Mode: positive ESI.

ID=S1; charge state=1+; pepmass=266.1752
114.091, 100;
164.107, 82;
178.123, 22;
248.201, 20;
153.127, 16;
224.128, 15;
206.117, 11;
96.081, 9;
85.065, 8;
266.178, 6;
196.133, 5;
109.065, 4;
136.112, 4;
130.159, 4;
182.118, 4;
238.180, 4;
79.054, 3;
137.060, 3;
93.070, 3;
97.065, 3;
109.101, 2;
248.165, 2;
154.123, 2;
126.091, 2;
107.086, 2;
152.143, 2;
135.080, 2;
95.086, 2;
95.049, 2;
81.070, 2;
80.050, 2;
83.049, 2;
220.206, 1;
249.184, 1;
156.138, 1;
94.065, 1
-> Composition C15H24NO3+; not identified further. Estimated probability 0.99. Elutes at 597 s.

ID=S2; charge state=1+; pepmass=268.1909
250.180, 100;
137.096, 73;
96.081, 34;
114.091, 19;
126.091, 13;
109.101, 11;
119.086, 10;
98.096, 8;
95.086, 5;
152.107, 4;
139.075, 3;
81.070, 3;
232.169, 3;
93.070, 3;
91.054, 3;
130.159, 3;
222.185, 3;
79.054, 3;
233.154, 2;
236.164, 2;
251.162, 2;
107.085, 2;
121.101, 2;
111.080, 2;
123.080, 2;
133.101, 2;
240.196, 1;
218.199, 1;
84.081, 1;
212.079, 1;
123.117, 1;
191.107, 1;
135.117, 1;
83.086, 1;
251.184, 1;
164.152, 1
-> Composition C15H26NO3+; not identified further. Estimated probability 1.00. Elutes at 599 s.
Possible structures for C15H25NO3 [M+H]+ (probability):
  2-[1-[(2-oxoazepan-1-yl)methyl]cyclohexyl]acetic acid, O=C(O)CC1(CN2CCCCCC2=O)CCCCC1: 0.25
  not listed: 0.75

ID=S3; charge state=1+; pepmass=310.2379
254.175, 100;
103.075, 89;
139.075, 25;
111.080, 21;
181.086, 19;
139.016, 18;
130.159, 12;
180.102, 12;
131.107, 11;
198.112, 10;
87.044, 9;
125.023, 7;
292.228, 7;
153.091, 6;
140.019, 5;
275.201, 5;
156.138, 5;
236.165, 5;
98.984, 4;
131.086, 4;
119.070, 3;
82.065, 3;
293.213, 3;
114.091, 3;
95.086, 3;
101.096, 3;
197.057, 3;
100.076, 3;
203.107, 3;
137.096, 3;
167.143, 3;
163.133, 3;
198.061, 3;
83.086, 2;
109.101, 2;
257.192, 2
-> Assigned ions: 254.175 C14H24NO3+, 103.075 C5H11O2+. Composition C18H32NO3+; not identified further. Estimated probability 0.91. Elutes at 599 s.

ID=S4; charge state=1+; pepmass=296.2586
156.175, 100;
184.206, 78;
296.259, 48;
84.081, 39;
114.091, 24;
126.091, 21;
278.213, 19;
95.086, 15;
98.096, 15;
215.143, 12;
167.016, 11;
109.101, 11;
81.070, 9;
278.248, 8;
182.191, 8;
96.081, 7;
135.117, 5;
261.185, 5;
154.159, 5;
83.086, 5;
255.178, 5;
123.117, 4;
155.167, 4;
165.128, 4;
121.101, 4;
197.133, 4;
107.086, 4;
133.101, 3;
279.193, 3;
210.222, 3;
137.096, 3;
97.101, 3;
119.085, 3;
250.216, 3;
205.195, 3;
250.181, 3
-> Composition C18H34NO2+; not identified further. Estimated probability 0.99. Elutes at 600 s.

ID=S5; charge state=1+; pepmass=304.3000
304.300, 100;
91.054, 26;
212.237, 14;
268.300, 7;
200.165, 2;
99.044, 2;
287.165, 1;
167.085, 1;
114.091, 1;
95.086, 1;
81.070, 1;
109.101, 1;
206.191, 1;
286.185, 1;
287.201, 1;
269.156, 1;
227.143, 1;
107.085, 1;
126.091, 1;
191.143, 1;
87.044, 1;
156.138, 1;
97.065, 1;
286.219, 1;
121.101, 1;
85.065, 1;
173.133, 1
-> Main product ions: 212.237 C14H30N+, 91.054 C7H7+. Benzododecinium, CCCCCCCCCCCC[N+](C)(C)Cc1ccccc1 or a close isomer (C21H38N, [M]+). Likely class: Benzene and substituted derivatives. Estimated probability 0.92. Elutes at 600 s.
Possible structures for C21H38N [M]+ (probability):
  Benzododecinium, CCCCCCCCCCCC[N+](C)(C)Cc1ccccc1: 0.92
  not listed: 0.08

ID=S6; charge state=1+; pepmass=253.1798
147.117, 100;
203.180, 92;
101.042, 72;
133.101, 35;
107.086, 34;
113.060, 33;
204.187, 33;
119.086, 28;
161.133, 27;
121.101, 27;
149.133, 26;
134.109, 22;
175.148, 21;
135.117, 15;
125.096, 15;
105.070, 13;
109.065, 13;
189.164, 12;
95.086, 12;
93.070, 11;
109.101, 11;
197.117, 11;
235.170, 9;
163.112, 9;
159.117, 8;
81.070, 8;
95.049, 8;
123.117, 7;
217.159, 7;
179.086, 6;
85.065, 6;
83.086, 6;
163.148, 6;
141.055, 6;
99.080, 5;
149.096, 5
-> Main product ions: 147.117 C11H15+, 133.101 C10H13+, 107.086 C8H11+. C15H25O3+; most likely C15H24O3 as [M+H]+. No structure assigned. Estimated probability 0.95. Elutes at 601 s.

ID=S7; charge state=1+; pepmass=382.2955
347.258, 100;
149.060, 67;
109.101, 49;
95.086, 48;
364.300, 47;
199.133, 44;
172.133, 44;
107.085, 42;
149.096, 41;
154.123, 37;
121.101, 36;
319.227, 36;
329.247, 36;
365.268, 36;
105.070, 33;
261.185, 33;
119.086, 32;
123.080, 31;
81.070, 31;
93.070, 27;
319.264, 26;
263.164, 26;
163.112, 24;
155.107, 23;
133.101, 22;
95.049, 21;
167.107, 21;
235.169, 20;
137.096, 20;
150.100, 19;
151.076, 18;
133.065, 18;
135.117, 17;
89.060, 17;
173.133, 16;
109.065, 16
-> Composition C22H40NO4+; not identified further. Estimated probability 1.00. Elutes at 601 s.

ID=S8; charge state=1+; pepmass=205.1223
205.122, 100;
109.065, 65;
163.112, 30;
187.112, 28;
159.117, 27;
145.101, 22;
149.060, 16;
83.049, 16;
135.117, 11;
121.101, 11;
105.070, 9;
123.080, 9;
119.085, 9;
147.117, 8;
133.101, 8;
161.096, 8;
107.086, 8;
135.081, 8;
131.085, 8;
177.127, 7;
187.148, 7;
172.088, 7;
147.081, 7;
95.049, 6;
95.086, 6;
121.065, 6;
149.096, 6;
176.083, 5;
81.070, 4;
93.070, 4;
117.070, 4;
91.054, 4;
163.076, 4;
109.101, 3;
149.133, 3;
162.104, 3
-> Fragments: 187.112 C13H15O+, 163.112 C11H15O+, 159.117 C12H15+, 109.065 C7H9O+. Composition C13H17O2+; not identified further. Estimated probability 1.00. Elutes at 601 s.

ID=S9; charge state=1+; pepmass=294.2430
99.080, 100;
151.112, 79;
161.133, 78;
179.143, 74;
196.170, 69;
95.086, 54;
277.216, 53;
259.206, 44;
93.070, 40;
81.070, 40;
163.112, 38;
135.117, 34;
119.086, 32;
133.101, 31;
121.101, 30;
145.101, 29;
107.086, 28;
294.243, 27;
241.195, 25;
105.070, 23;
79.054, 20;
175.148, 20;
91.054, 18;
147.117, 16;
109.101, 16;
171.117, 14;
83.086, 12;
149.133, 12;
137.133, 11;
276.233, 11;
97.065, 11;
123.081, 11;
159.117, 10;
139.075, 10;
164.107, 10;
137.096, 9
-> Composition C18H32NO2+; not identified further. Estimated probability 0.99. Elutes at 602 s.

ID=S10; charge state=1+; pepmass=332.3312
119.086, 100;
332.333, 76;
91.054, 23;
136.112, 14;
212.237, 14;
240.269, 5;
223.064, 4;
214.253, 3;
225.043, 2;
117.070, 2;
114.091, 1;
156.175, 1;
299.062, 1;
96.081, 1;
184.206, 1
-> Composition C23H42N+; not identified further. Likely class: Benzene and substituted derivatives. Estimated probability 1.00. Elutes at 603 s.

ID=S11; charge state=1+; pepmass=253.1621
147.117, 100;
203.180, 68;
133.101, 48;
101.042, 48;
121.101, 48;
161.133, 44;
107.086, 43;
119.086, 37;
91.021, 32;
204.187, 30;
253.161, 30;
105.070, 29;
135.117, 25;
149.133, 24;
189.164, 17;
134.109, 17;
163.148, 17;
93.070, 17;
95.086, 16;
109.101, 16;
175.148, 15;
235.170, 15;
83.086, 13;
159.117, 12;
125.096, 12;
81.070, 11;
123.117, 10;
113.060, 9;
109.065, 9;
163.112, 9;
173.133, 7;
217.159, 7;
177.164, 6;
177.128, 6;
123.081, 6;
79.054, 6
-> Assigned ions: 203.180 C15H23+, 147.117 C11H15+, 133.101 C10H13+, 101.042 C5H9S+. Tentative composition C15H25OS+. Estimated probability 0.58. Elutes at 605 s.

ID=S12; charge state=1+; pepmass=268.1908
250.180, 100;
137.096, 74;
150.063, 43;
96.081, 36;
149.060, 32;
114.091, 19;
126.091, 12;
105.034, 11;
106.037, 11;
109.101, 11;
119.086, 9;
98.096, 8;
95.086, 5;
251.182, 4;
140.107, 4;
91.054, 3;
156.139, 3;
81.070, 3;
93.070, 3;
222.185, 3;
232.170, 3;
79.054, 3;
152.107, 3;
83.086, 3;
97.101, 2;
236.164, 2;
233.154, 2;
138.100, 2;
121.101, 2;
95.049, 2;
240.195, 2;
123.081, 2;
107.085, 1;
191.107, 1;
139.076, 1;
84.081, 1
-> Composition C15H26NO3+; not identified further. Estimated probability 1.00. Elutes at 605 s.
Possible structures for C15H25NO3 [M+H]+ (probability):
  2-[1-[(2-oxoazepan-1-yl)methyl]cyclohexyl]acetic acid, O=C(O)CC1(CN2CCCCCC2=O)CCCCC1: 0.24
  not listed: 0.76

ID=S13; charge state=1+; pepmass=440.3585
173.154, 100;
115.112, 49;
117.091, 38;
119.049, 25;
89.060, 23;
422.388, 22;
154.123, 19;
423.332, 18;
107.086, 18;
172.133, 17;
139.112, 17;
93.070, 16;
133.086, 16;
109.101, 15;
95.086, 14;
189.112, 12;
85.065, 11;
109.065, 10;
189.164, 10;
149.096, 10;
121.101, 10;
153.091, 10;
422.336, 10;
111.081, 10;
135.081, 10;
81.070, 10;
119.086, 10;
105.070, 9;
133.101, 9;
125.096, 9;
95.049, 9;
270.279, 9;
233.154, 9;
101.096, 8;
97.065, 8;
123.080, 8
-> C22H50NO7+; most likely C22H46O7 as [M+NH4]+. No structure assigned. Likely class: Organooxygen compounds. Estimated probability 0.91. Elutes at 609 s.
Possible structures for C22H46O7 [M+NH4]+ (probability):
  CCCCOCC(C)OCC(C)OCC(C)OCC(C)OCC(C)OCC(C)O: 0.15
  CCCCOC(C)COC(C)COC(C)COC(C)COC(C)COC(C)CO: 0.03
  not listed: 0.82

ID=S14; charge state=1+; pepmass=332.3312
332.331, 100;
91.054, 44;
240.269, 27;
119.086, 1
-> Fragments: 240.269 C16H34N+, 91.054 C7H7+. Benzyl-dimethyl-tetradecylammonium, CCCCCCCCCCCCCC[N+](C)(C)Cc1ccccc1 or a close isomer (C23H42N, [M]+). Estimated probability 0.99. Elutes at 609 s.
Possible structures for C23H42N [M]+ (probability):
  Benzyl-dimethyl-tetradecylammonium, CCCCCCCCCCCCCC[N+](C)(C)Cc1ccccc1: 0.99
  not listed: 0.01

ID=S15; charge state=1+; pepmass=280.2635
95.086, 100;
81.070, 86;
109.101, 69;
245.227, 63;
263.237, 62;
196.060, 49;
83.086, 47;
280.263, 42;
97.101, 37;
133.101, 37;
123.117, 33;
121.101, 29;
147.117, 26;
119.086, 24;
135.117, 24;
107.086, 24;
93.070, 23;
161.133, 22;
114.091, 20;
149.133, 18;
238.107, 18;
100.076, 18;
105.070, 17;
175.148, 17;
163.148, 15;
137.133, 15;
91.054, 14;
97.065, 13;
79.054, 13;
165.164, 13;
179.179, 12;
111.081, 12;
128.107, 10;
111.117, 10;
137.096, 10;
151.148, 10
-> Main product ions: 263.237 C18H31O+, 245.227 C18H29+, 109.101 C8H13+, 95.086 C7H11+, 83.086 C6H11+, 81.070 C6H9+. Composition C18H34NO+; not identified further. Likely class: Fatty Acyls. Estimated probability 0.99. Elutes at 611 s.

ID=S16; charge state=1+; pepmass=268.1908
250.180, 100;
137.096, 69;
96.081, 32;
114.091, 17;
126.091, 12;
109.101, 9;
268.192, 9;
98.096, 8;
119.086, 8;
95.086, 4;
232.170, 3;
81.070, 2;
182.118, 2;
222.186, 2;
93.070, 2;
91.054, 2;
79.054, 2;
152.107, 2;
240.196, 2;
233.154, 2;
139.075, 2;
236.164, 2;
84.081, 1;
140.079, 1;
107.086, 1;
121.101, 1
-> Fragment formulas: 250.180 C15H24NO2+, 137.096 C9H13O+, 126.091 C7H12NO+, 114.091 C6H12NO+, 109.101 C8H13+, 96.081 C6H10N+. Composition C15H26NO3+; not identified further. Estimated probability 1.00. Elutes at 613 s.
Possible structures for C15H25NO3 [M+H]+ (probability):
  2-[1-[(2-oxoazepan-1-yl)methyl]cyclohexyl]acetic acid, O=C(O)CC1(CN2CCCCCC2=O)CCCCC1: 0.25
  not listed: 0.75

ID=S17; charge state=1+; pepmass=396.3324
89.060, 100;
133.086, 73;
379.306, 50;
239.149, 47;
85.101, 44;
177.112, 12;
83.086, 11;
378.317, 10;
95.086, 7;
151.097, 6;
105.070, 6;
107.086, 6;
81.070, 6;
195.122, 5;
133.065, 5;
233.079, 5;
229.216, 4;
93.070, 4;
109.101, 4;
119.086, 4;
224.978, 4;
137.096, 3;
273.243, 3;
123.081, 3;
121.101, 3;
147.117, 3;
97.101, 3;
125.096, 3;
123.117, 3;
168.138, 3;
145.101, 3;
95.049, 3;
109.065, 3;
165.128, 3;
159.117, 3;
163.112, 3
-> C20H46NO6+; most likely C20H42O6 as [M+NH4]+. No structure assigned. Likely class: Organooxygen compounds. Estimated probability 0.93. Elutes at 614 s.
Possible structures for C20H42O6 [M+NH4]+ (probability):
  2-[2-[2-[2-(2-decoxyethoxy)ethoxy]ethoxy]ethoxy]ethanol, CCCCCCCCCCOCCOCCOCCOCCOCCO: 0.52
  CCCCC(C)CCCCOCCOCCOCCOCCOCCO: 0.06
  CCCCCCC(C)CCOCCOCCOCCOCCOCCO: 0.05
  CC(C)CCCCCCCOCCOCCOCCOCCOCCO: 0.04
  CCCCCC(C)CCCOCCOCCOCCOCCOCCO: 0.04
  not listed: 0.29

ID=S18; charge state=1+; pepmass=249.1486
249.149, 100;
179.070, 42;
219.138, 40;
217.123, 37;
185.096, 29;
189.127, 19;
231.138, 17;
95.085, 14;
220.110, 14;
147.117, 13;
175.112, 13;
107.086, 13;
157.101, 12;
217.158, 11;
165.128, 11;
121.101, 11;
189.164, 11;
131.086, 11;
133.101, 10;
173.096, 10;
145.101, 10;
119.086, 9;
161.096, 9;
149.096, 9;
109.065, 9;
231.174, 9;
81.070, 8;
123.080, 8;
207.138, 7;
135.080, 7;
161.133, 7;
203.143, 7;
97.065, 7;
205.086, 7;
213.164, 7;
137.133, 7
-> Peaks explained: 219.138 C14H19O2+, 217.123 C14H17O2+, 179.070 C10H11O3+. Composition C15H21O3+; not identified further. Estimated probability 1.00. Elutes at 615 s.

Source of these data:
Source given for the study: environmental samples
MS platform: Q Exactive
Study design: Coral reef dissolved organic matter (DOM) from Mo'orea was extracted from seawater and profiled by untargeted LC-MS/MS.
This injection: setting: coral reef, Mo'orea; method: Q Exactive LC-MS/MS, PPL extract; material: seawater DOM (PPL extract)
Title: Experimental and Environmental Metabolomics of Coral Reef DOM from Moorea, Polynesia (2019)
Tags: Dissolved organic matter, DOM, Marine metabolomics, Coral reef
